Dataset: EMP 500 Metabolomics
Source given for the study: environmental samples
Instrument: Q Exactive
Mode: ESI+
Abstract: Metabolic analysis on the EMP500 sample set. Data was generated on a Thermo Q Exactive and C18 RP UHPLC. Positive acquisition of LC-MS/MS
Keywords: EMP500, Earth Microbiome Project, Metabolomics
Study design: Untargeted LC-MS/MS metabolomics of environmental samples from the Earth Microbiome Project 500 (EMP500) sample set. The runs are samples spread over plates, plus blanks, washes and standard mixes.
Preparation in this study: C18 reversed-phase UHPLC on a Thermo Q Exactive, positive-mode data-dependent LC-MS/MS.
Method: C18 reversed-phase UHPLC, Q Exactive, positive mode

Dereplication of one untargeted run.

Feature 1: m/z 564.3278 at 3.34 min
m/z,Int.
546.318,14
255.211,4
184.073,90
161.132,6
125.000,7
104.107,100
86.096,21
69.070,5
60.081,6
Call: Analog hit: LPC 18:2 | [M+H]+ | delta +43.9898 | +CO2. Likely C27H50NO9P, observed as [M+H]+. Most simply a carboxyl group added, position undetermined. The link is tentative.
Peaks:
- 86.096 C5H12N+
- 104.107 C5H14NO+
- 125.000 C2H6O4P+
- 184.073 C5H15NO4P+
- 546.318 C27H49NO8P+ (loss of H2O)

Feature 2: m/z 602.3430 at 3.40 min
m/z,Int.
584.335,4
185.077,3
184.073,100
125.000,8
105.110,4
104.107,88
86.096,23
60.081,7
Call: Composition C28H54NNaO9P+; not identified further. Another ion of the same compound would help confirm this.
Peaks:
- 60.081 C3H10N+
- 86.096 C5H12N+
- 104.107 C5H14NO+

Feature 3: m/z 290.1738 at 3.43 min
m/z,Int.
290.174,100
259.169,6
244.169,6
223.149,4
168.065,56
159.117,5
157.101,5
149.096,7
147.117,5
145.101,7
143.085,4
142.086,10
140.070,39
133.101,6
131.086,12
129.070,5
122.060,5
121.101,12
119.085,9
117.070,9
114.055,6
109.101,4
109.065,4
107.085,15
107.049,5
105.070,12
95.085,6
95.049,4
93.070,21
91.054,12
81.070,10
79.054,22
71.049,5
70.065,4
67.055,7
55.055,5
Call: Composition C17H24NO3+; not identified further.
Peaks:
- 55.055 C4H7+
- 67.055 C5H7+
- 70.065 C4H8N+
- 71.049 C4H7O+
- 79.054 C6H7+
- 81.070 C6H9+
- 91.054 C7H7+
- 93.070 C7H9+
- 95.049 C6H7O+
- 95.085 C7H11+
- 105.070 C8H9+
- 107.049 C7H7O+
- 107.085 C8H11+
- 109.065 C7H9O+
- 109.101 C8H13+
- 114.055 C5H8NO2+
- 117.070 C9H9+
- 119.085 C9H11+
- 121.101 C9H13+
- 122.060 C7H8NO+
- 129.070 C10H9+
- 131.086 C10H11+
- 133.101 C10H13+
- 140.070 C7H10NO2+
- 142.086 C7H12NO2+
- 143.085 C11H11+
- 145.101 C11H13+
- 147.117 C11H15+
- 149.096 C10H13O+
- 157.101 C12H13+
- 159.117 C12H15+
- 168.065 C8H10NO3+
- 244.169 C16H22NO+ (loss of CH2O2)
- 290.174 C17H24NO3+ (precursor)

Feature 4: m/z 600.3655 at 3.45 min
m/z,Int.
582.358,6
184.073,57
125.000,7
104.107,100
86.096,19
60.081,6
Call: Ion C31H55NO8P+; neutral C31H54NO8P, RDBE 6; structure open.
Peaks:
- 60.081 C3H10N+
- 86.096 C5H12N+
- 104.107 C5H14NO+
- 125.000 C2H6O4P+
- 184.073 C5H15NO4P+
- 582.358 C31H53NO7P+ (loss of H2O)

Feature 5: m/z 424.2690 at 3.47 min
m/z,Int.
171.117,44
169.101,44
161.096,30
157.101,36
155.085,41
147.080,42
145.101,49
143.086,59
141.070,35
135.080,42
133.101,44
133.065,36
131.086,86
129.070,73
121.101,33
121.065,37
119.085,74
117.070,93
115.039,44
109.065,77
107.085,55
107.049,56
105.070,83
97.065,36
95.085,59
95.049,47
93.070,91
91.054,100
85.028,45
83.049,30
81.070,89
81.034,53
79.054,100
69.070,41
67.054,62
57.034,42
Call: Likely formula C23H34O6 ([M+NH4]+, ion C23H38NO6+).
Peaks:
- 57.034 C3H5O+
- 67.054 C5H7+
- 69.070 C5H9+
- 79.054 C6H7+
- 81.034 C5H5O+
- 81.070 C6H9+
- 83.049 C5H7O+
- 85.028 C4H5O2+
- 91.054 C7H7+
- 93.070 C7H9+
- 95.049 C6H7O+
- 95.085 C7H11+
- 97.065 C6H9O+
- 105.070 C8H9+
- 107.049 C7H7O+
- 107.085 C8H11+
- 109.065 C7H9O+
- 115.039 C5H7O3+
- 117.070 C9H9+
- 119.085 C9H11+
- 121.065 C8H9O+
- 121.101 C9H13+
- 129.070 C10H9+
- 131.086 C10H11+
- 133.065 C9H9O+
- 133.101 C10H13+
- 135.080 C9H11O+
- 141.070 C11H9+
- 143.086 C11H11+
- 145.101 C11H13+
- 147.080 C10H11O+
- 155.085 C12H11+
- 157.101 C12H13+
- 161.096 C11H13O+
- 169.101 C13H13+
- 171.117 C13H15+

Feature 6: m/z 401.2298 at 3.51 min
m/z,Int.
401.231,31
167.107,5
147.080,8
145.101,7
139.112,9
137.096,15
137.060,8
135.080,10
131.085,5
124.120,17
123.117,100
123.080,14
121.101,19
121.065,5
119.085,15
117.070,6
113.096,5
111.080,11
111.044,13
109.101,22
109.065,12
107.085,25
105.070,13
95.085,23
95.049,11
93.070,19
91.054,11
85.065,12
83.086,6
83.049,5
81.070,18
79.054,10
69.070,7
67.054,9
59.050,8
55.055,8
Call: Likely formula C22H34O5 ([M+Na]+, ion C22H34NaO5+).
Peaks:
- 55.055 C4H7+
- 59.050 C3H7O+
- 67.054 C5H7+
- 69.070 C5H9+
- 79.054 C6H7+
- 81.070 C6H9+
- 83.049 C5H7O+
- 83.086 C6H11+
- 85.065 C5H9O+
- 91.054 C7H7+
- 93.070 C7H9+
- 95.049 C6H7O+
- 95.085 C7H11+
- 105.070 C8H9+
- 107.085 C8H11+
- 109.065 C7H9O+
- 109.101 C8H13+
- 111.044 C6H7O2+
- 111.080 C7H11O+
- 113.096 C7H13O+
- 117.070 C9H9+
- 119.085 C9H11+
- 121.065 C8H9O+
- 121.101 C9H13+
- 123.080 C8H11O+
- 123.117 C9H15+
- 131.085 C10H11+
- 135.080 C9H11O+
- 137.060 C8H9O2+
- 137.096 C9H13O+
- 139.112 C9H15O+
- 145.101 C11H13+
- 147.080 C10H11O+
- 167.107 C10H15O2+
- 401.231 C22H34NaO5+ (precursor)

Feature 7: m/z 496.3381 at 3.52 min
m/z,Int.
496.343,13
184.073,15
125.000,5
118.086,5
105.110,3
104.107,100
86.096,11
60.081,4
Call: C24H51NO7P, [M]+: LPC 16:0 or an isomer (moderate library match).
Peaks:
- 60.081 C3H10N+
- 86.096 C5H12N+
- 104.107 C5H14NO+
- 125.000 C2H6O4P+
- 184.073 C5H15NO4P+
- 496.343 C24H51NO7P+ (precursor)

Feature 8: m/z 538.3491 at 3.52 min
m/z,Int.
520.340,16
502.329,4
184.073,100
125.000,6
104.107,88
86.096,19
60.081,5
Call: [M+H]+ of LPC 18:1;O, C26H52NO8P.
Peaks:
- 60.081 C3H10N+
- 86.096 C5H12N+
- 104.107 C5H14NO+
- 125.000 C2H6O4P+
- 184.073 C5H15NO4P+
- 520.340 C26H51NO7P+ (loss of H2O)

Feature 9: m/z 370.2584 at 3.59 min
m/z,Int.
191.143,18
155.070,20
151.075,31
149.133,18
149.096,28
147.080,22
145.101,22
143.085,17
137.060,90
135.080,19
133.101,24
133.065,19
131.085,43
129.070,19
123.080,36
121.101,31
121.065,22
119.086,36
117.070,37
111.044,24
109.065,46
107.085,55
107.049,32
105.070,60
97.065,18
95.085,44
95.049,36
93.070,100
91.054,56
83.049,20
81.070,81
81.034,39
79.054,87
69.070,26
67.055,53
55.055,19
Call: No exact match. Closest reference: 14-hydroxy-14-(hydroxymethyl)-5,9-dimethyltetracyclo[11.2.1.0,.0,]hexadecane-5-carboxylic acid, CC1(C(=O)O)CCCC2(C)C3CCC4CC3(CCC12)CC4(O)CO ([M+NH4]+ 354.2639), shifted by +15.9949 (+O). That gives C20H32O5 ([M+NH4]+). The formula is firmer than the structure.
Peaks:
- 55.055 C4H7+
- 67.055 C5H7+
- 69.070 C5H9+
- 79.054 C6H7+
- 81.070 C6H9+
- 83.049 C5H7O+
- 91.054 C7H7+
- 93.070 C7H9+
- 95.049 C6H7O+
- 95.085 C7H11+
- 97.065 C6H9O+
- 105.070 C8H9+
- 107.049 C7H7O+
- 107.085 C8H11+
- 109.065 C7H9O+
- 111.044 C6H7O2+
- 117.070 C9H9+
- 119.086 C9H11+
- 121.065 C8H9O+
- 121.101 C9H13+
- 123.080 C8H11O+
- 129.070 C10H9+
- 131.085 C10H11+
- 133.065 C9H9O+
- 133.101 C10H13+
- 135.080 C9H11O+
- 137.060 C8H9O2+
- 143.085 C11H11+
- 145.101 C11H13+
- 147.080 C10H11O+
- 149.096 C10H13O+
- 151.075 C9H11O2+

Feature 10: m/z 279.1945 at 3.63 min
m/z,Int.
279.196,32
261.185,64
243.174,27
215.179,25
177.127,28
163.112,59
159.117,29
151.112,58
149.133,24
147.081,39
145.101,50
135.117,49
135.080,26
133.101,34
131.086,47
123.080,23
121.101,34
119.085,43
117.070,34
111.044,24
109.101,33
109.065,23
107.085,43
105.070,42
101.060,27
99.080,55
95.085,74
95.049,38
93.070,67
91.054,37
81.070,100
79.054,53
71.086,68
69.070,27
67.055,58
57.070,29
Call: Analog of FA 18:3;O; mass difference -16.0313, -CH4. Formula C17H26O3, [M+H]+. Treat the relationship as a lead only.
Peaks:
- 57.070 C4H9+
- 67.055 C5H7+
- 69.070 C5H9+
- 71.086 C5H11+
- 79.054 C6H7+
- 81.070 C6H9+
- 91.054 C7H7+
- 93.070 C7H9+
- 95.049 C6H7O+
- 95.085 C7H11+
- 99.080 C6H11O+
- 105.070 C8H9+
- 107.085 C8H11+
- 109.065 C7H9O+
- 109.101 C8H13+
- 117.070 C9H9+
- 119.085 C9H11+
- 121.101 C9H13+
- 123.080 C8H11O+
- 131.086 C10H11+
- 133.101 C10H13+
- 135.080 C9H11O+
- 135.117 C10H15+
- 145.101 C11H13+
- 147.081 C10H11O+
- 149.133 C11H17+
- 151.112 C10H15O+
- 159.117 C12H15+
- 163.112 C11H15O+
- 261.185 C17H25O2+ (loss of H2O)
- 279.196 C17H27O3+ (precursor)

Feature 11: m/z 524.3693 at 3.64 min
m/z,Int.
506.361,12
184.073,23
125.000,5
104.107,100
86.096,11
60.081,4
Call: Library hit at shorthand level: LPC 18:0 | C26H54NO7P | [M+H]+.
Peaks:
- 86.096 C5H12N+
- 104.107 C5H14NO+
- 125.000 C2H6O4P+
- 184.073 C5H15NO4P+
- 506.361 C26H53NO6P+ (loss of H2O)

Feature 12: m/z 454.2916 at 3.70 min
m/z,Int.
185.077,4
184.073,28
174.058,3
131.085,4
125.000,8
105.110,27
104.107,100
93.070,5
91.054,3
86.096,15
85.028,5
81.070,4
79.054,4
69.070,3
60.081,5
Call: Tentative: LPC 13:0 (C21H44NO7P, [M+H]+).
Peaks:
- 69.070 C5H9+
- 81.070 C6H9+
- 86.096 C5H12N+
- 104.107 C5H14NO+
- 125.000 C2H6O4P+
- 184.073 C5H15NO4P+

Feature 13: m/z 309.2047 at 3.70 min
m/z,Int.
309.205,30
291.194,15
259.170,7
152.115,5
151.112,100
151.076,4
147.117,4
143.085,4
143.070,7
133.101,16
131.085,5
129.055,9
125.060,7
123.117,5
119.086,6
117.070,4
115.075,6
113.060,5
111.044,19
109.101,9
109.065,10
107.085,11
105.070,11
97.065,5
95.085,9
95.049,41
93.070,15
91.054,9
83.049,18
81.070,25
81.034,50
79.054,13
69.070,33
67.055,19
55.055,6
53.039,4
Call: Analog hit: FA 18:3;O | [M+H]+ | delta +13.9793 | +O -H2. Formula C18H28O4, [M+H]+. Treat the relationship as a lead only.
Peaks:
- 55.055 C4H7+
- 67.055 C5H7+
- 69.070 C5H9+
- 79.054 C6H7+
- 81.034 C5H5O+
- 81.070 C6H9+
- 83.049 C5H7O+
- 91.054 C7H7+
- 93.070 C7H9+
- 95.049 C6H7O+
- 95.085 C7H11+
- 97.065 C6H9O+
- 105.070 C8H9+
- 107.085 C8H11+
- 109.065 C7H9O+
- 109.101 C8H13+
- 111.044 C6H7O2+
- 113.060 C6H9O2+
- 117.070 C9H9+
- 119.086 C9H11+
- 123.117 C9H15+
- 125.060 C7H9O2+
- 131.085 C10H11+
- 133.101 C10H13+
- 147.117 C11H15+
- 151.112 C10H15O+
- 291.194 C18H27O3+ (loss of H2O)
- 309.205 C18H29O4+ (precursor)

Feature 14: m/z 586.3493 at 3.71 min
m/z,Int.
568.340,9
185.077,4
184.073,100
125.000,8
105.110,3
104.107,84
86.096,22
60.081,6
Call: [M+H]+ of PC 22:4, C30H52NO8P.
Peaks:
- 60.081 C3H10N+
- 86.096 C5H12N+
- 104.107 C5H14NO+
- 125.000 C2H6O4P+
- 184.073 C5H15NO4P+
- 568.340 C30H51NO7P+ (loss of H2O)

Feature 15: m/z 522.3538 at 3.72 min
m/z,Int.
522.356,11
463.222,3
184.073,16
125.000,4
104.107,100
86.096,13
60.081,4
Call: Composition C26H53NO7P+; not identified further. Class: Glycerophospholipids.
Peaks:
- 86.096 C5H12N+
- 104.107 C5H14NO+
- 184.073 C5H15NO4P+
- 522.356 C26H53NO7P+ (precursor)

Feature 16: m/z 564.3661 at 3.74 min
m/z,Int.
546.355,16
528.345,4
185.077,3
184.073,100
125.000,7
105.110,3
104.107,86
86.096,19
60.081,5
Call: [M+H]+ of PC 20:1, C28H54NO8P.
Peaks:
- 60.081 C3H10N+
- 86.096 C5H12N+
- 104.107 C5H14NO+
- 125.000 C2H6O4P+
- 184.073 C5H15NO4P+
- 546.355 C28H53NO7P+ (loss of H2O)

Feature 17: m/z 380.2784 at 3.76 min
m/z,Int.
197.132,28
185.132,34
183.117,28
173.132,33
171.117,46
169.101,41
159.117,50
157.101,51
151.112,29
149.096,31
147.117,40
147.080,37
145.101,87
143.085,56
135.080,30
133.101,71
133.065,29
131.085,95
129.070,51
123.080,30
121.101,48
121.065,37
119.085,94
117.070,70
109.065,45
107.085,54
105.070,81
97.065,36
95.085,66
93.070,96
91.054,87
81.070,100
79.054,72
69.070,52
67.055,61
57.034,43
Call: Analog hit: 7-hydroxy-1,4a-dimethyl-9-oxo-7-propan-2-yl-2,3,4,4b,5,6,10,10a-octahydrophenanthrene-1-carboxylic acid | CC(C)C1(O)C=C2C(=O)CC3C(C)(C(=O)O)CCCC3(C)C2CC1 | [M+NH4]+ | delta +28.0313 | +C2H4. Likely C22H34O4, observed as [M+NH4]+. The link is tentative.
Peaks:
- 67.055 C5H7+
- 69.070 C5H9+
- 79.054 C6H7+
- 81.070 C6H9+
- 91.054 C7H7+
- 93.070 C7H9+
- 95.085 C7H11+
- 97.065 C6H9O+
- 105.070 C8H9+
- 107.085 C8H11+
- 109.065 C7H9O+
- 117.070 C9H9+
- 119.085 C9H11+
- 121.065 C8H9O+
- 121.101 C9H13+
- 123.080 C8H11O+
- 129.070 C10H9+
- 131.085 C10H11+
- 133.101 C10H13+
- 135.080 C9H11O+
- 143.085 C11H11+
- 145.101 C11H13+
- 147.080 C10H11O+
- 147.117 C11H15+
- 149.096 C10H13O+
- 151.112 C10H15O+
- 157.101 C12H13+
- 159.117 C12H15+
- 169.101 C13H13+
- 171.117 C13H15+
- 173.132 C13H17+
- 183.117 C14H15+
- 185.132 C14H17+
- 197.132 C15H17+

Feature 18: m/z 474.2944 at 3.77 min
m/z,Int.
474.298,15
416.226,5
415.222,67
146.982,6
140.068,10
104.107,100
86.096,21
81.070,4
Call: Composition C22H46NNaO6P+; not identified further. Class: Glycerophospholipids.
Peaks:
- 86.096 C5H12N+
- 104.107 C5H14NO+
- 140.068 C5H11NNaO2+
- 146.982 C2H5NaO4P+
- 415.222 C19H37NaO6P+ (loss of C3H9N)
- 474.298 C22H46NNaO6P+ (precursor)
